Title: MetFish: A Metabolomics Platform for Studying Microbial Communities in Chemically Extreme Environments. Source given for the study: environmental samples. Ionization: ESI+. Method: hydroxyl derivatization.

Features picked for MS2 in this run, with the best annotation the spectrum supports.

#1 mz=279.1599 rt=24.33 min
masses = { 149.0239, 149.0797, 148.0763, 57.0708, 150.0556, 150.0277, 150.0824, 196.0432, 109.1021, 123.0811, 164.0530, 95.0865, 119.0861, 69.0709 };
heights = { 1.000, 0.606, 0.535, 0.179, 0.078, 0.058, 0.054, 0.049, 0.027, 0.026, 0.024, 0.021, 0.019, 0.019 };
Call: Ion formula C16H23O4+; adduct and structure open.
Peak formulas, by exact mass: 57.0708 = C4H9+; 149.0239 = C8H5O3+
Possible structures for C16H22O4 [M+H]+ (probability): Octyl hydrogen phthalate, CCCCCCCCOC(=O)c1ccccc1C(=O)O, p=0.23; Diisobutyl phthalate, CC(C)COC(=O)c1ccccc1C(=O)OCC(C)C, p=0.10; MEHP, CCCCC(CC)COC(=O)c1ccccc1C(=O)O, p=0.09; Dibutyl phthalate, CCCCOC(=O)c1ccccc1C(=O)OCCCC, p=0.08; not listed, p=0.50

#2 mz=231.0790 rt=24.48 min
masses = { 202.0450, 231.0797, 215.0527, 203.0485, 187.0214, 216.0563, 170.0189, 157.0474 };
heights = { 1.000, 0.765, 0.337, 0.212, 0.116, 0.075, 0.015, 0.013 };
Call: No confident match or formula.

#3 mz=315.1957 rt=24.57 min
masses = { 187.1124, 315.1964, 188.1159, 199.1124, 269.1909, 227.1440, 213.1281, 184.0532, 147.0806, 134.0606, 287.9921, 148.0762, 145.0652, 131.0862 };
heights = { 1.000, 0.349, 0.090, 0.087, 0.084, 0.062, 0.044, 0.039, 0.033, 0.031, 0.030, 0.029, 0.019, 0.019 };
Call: [M+H]+, C20H26O3, CC(C)c1ccc2c(c1)C(=O)CC1C(C)(C(=O)O)CCCC21C, 1,4a-dimethyl-9-oxo-7-propan-2-yl-3,4,10,10a-tetrahydro-2H-phenanthrene-1-carboxylic acid [level 2].
Peak formulas, by exact mass: 131.0862 = C10H11+; 145.0652 = C10H9O+; 147.0806 = C10H11O+; 187.1124 = C13H15O+; 199.1124 = C14H15O+; 213.1281 = C15H17O+; 227.1440 = C16H19O+; 269.1909 = C19H25O+; 315.1964 = C20H27O3+ (precursor)

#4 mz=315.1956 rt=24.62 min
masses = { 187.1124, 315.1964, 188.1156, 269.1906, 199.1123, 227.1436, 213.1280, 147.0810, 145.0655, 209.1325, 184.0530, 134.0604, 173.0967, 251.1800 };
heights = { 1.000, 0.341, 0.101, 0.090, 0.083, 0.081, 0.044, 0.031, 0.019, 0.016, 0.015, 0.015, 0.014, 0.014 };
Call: [M+H]+, C20H26O3, CC(C)c1ccc2c(c1)C(=O)CC1C(C)(C(=O)O)CCCC21C, 1,4a-dimethyl-9-oxo-7-propan-2-yl-3,4,10,10a-tetrahydro-2H-phenanthrene-1-carboxylic acid [level 2].
Peak formulas, by exact mass: 145.0655 = C10H9O+; 147.0810 = C10H11O+; 173.0967 = C12H13O+; 187.1124 = C13H15O+; 199.1123 = C14H15O+; 213.1280 = C15H17O+; 227.1436 = C16H19O+; 251.1800 = C19H23+; 315.1964 = C20H27O3+ (precursor)

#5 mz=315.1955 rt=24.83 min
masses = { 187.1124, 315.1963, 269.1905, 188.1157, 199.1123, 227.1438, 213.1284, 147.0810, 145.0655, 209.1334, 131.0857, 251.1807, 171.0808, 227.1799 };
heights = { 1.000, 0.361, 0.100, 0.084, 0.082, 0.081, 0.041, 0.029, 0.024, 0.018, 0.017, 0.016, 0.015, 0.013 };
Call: 1,4a-dimethyl-9-oxo-7-propan-2-yl-3,4,10,10a-tetrahydro-2H-phenanthrene-1-carboxylic acid, C20H26O3, [M+H]+, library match (level 2). SMILES CC(C)c1ccc2c(c1)C(=O)CC1C(C)(C(=O)O)CCCC21C.
Peak formulas, by exact mass: 131.0857 = C10H11+; 145.0655 = C10H9O+; 147.0810 = C10H11O+; 171.0808 = C12H11O+; 187.1124 = C13H15O+; 199.1123 = C14H15O+; 209.1334 = C16H17+; 213.1284 = C15H17O+; 227.1438 = C16H19O+; 251.1807 = C19H23+; 315.1963 = C20H27O3+ (precursor)

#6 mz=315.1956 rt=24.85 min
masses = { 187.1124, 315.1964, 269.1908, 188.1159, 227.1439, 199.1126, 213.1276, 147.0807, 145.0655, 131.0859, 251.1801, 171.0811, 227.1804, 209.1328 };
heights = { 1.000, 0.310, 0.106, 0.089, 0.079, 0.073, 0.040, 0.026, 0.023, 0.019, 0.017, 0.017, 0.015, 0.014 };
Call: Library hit: 1,4a-dimethyl-9-oxo-7-propan-2-yl-3,4,10,10a-tetrahydro-2H-phenanthrene-1-carboxylic acid; C20H26O3; [M+H]+; CC(C)c1ccc2c(c1)C(=O)CC1C(C)(C(=O)O)CCCC21C.
Peak formulas, by exact mass: 131.0859 = C10H11+; 145.0655 = C10H9O+; 147.0807 = C10H11O+; 171.0811 = C12H11O+; 187.1124 = C13H15O+; 199.1126 = C14H15O+; 227.1439 = C16H19O+; 227.1804 = C17H23+; 251.1801 = C19H23+; 269.1908 = C19H25O+; 315.1964 = C20H27O3+ (precursor)

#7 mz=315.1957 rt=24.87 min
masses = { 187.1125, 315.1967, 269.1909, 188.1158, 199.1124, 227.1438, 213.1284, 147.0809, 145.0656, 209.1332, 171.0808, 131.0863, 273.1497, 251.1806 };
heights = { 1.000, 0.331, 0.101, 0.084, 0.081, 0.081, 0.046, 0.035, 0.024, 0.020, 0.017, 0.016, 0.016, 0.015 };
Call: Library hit: 1,4a-dimethyl-9-oxo-7-propan-2-yl-3,4,10,10a-tetrahydro-2H-phenanthrene-1-carboxylic acid; C20H26O3; [M+H]+; CC(C)c1ccc2c(c1)C(=O)CC1C(C)(C(=O)O)CCCC21C.
Peak formulas, by exact mass: 131.0863 = C10H11+; 145.0656 = C10H9O+; 147.0809 = C10H11O+; 171.0808 = C12H11O+; 187.1125 = C13H15O+; 199.1124 = C14H15O+; 209.1332 = C16H17+; 213.1284 = C15H17O+; 227.1438 = C16H19O+; 251.1806 = C19H23+; 269.1909 = C19H25O+; 273.1497 = C17H21O3+; 315.1967 = C20H27O3+ (precursor)

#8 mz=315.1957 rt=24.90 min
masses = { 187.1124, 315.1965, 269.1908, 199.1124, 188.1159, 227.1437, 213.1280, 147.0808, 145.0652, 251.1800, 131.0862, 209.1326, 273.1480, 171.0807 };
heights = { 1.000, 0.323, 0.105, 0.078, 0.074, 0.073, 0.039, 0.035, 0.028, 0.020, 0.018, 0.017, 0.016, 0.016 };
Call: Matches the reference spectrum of 1,4a-dimethyl-9-oxo-7-propan-2-yl-3,4,10,10a-tetrahydro-2H-phenanthrene-1-carboxylic acid. Formula C20H26O3, ion [M+H]+, structure CC(C)c1ccc2c(c1)C(=O)CC1C(C)(C(=O)O)CCCC21C.
Peak formulas, by exact mass: 131.0862 = C10H11+; 145.0652 = C10H9O+; 147.0808 = C10H11O+; 171.0807 = C12H11O+; 187.1124 = C13H15O+; 199.1124 = C14H15O+; 213.1280 = C15H17O+; 227.1437 = C16H19O+; 251.1800 = C19H23+; 269.1908 = C19H25O+; 315.1965 = C20H27O3+ (precursor)

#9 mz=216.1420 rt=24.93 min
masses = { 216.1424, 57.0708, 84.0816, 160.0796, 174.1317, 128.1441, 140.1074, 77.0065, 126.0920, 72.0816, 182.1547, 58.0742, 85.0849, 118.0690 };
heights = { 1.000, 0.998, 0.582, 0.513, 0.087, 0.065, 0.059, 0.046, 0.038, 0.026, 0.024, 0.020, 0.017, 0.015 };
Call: Ion C11H22NOS+, likely [M+H]+ of C11H21NOS; structure open.
Peak formulas, by exact mass: 57.0708 = C4H9+; 77.0065 = C2H5OS+; 84.0816 = C5H10N+; 128.1441 = C8H18N+; 140.1074 = C8H14NO+; 160.0796 = C7H14NOS+; 174.1317 = C9H20NS+; 216.1424 = C11H22NOS+ (precursor)

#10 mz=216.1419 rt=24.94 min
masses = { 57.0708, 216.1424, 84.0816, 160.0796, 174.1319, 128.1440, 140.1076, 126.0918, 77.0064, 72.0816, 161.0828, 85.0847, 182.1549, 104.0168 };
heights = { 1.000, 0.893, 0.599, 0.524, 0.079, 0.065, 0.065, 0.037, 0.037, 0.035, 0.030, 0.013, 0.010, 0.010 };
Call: Ion C11H22NOS+, likely [M+H]+ of C11H21NOS; structure open.
Peak formulas, by exact mass: 57.0708 = C4H9+; 84.0816 = C5H10N+; 128.1440 = C8H18N+; 140.1076 = C8H14NO+; 160.0796 = C7H14NOS+; 174.1319 = C9H20NS+; 216.1424 = C11H22NOS+ (precursor)

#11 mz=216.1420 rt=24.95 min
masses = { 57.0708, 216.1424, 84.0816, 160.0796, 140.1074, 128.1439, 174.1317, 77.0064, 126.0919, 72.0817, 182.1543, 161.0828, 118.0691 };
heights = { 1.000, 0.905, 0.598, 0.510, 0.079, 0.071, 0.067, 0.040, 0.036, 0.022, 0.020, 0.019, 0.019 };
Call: Ion C11H22NOS+, likely [M+H]+ of C11H21NOS; structure open.
Peak formulas, by exact mass: 57.0708 = C4H9+; 77.0064 = C2H5OS+; 84.0816 = C5H10N+; 128.1439 = C8H18N+; 140.1074 = C8H14NO+; 160.0796 = C7H14NOS+; 174.1317 = C9H20NS+; 216.1424 = C11H22NOS+ (precursor)

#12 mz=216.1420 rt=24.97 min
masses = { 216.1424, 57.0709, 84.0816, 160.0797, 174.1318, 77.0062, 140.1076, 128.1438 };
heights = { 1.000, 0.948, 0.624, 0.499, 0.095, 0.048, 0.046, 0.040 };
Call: Ion C11H22NOS+, likely [M+H]+ of C11H21NOS; structure open.
Peak formulas, by exact mass: 57.0709 = C4H9+; 77.0062 = C2H5OS+; 84.0816 = C5H10N+; 128.1438 = C8H18N+; 140.1076 = C8H14NO+; 160.0797 = C7H14NOS+; 174.1318 = C9H20NS+; 216.1424 = C11H22NOS+ (precursor)

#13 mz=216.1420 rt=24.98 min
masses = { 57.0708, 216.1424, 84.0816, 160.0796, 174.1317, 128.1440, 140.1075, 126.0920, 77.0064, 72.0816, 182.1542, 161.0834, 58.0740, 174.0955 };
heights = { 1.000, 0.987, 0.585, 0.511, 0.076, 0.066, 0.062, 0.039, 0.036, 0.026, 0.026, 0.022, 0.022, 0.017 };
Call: Ion C11H22NOS+, likely [M+H]+ of C11H21NOS; structure open.
Peak formulas, by exact mass: 57.0708 = C4H9+; 84.0816 = C5H10N+; 128.1440 = C8H18N+; 140.1075 = C8H14NO+; 160.0796 = C7H14NOS+; 174.1317 = C9H20NS+; 216.1424 = C11H22NOS+ (precursor)

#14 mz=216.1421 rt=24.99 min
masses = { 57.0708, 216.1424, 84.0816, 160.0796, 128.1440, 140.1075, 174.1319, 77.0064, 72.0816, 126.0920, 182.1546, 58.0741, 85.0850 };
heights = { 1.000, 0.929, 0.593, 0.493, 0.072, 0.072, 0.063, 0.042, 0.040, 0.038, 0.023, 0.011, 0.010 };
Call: Ion C11H22NOS+, likely [M+H]+ of C11H21NOS; structure open.
Peak formulas, by exact mass: 57.0708 = C4H9+; 72.0816 = C4H10N+; 77.0064 = C2H5OS+; 84.0816 = C5H10N+; 128.1440 = C8H18N+; 140.1075 = C8H14NO+; 160.0796 = C7H14NOS+; 174.1319 = C9H20NS+; 216.1424 = C11H22NOS+ (precursor)

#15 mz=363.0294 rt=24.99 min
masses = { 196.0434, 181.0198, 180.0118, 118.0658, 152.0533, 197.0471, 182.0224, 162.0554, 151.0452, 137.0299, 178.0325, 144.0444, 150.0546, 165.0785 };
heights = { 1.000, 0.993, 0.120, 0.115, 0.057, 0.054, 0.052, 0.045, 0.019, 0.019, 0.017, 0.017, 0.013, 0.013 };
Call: Ion C16H15N2O2S3+, likely [M+H]+ of C16H14N2O2S3; structure open.
Peak formulas, by exact mass: 118.0658 = C8H8N+; 152.0533 = C8H10NS+; 162.0554 = C9H8NO2+; 180.0118 = C8H6NO2S+; 181.0198 = C8H7NO2S+•; 196.0434 = C9H10NO2S+
Possible structures for C16H14N2O2S3 [M+H]+ (probability): CN(C)c1cc(C(=O)O)ccc1SSc1nc2ccccc2s1 (in silico), p=0.09; CN(C)c1ccc(C(=O)O)cc1SSc1nc2ccccc2s1 (in silico), p=0.08; not listed, p=0.83

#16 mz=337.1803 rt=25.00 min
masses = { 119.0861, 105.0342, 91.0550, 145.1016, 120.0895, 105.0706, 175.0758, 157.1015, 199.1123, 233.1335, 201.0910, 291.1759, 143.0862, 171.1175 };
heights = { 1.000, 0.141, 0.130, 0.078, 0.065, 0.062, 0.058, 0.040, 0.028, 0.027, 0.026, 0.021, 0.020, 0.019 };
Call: Best ion formula, uncertain: C22H25O3+.
Peak formulas, by exact mass: 91.0550 = C7H7+; 105.0342 = C7H5O+; 105.0706 = C8H9+; 119.0861 = C9H11+; 145.1016 = C11H13+; 157.1015 = C12H13+; 175.0758 = C11H11O2+

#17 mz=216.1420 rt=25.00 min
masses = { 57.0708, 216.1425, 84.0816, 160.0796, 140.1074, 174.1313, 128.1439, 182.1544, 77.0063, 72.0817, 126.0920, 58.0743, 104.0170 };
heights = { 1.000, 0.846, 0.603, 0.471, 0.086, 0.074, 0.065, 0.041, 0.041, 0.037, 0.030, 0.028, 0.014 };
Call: Ion C11H22NOS+, likely [M+H]+ of C11H21NOS; structure open.
Peak formulas, by exact mass: 57.0708 = C4H9+; 77.0063 = C2H5OS+; 84.0816 = C5H10N+; 128.1439 = C8H18N+; 140.1074 = C8H14NO+; 160.0796 = C7H14NOS+; 174.1313 = C9H20NS+; 182.1544 = C11H20NO+; 216.1425 = C11H22NOS+ (precursor)

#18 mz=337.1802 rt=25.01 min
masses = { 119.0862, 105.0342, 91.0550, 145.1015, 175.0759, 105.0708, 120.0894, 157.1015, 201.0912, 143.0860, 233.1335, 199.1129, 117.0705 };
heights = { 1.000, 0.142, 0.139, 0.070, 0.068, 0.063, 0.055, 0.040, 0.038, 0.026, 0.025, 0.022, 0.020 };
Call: Best ion formula, uncertain: C22H25O3+.
Peak formulas, by exact mass: 91.0550 = C7H7+; 105.0342 = C7H5O+; 105.0708 = C8H9+; 119.0862 = C9H11+; 145.1015 = C11H13+; 157.1015 = C12H13+; 175.0759 = C11H11O2+

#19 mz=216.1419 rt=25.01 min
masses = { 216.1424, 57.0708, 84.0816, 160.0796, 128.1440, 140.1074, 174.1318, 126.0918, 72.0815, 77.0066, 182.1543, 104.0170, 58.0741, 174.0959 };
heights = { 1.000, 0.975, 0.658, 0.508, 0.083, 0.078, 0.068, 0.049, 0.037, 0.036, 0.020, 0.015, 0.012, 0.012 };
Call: Ion C11H22NOS+, likely [M+H]+ of C11H21NOS; structure open.
Peak formulas, by exact mass: 57.0708 = C4H9+; 84.0816 = C5H10N+; 126.0918 = C7H12NO+; 128.1440 = C8H18N+; 140.1074 = C8H14NO+; 160.0796 = C7H14NOS+; 174.1318 = C9H20NS+; 216.1424 = C11H22NOS+ (precursor)

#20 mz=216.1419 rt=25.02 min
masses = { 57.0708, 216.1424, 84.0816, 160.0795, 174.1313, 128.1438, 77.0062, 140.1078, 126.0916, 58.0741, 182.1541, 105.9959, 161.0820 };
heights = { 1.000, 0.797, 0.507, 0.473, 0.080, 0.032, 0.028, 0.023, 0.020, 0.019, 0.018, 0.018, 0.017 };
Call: Ion C11H22NOS+, likely [M+H]+ of C11H21NOS; structure open.
Peak formulas, by exact mass: 57.0708 = C4H9+; 84.0816 = C5H10N+; 160.0795 = C7H14NOS+; 174.1313 = C9H20NS+; 216.1424 = C11H22NOS+ (precursor)
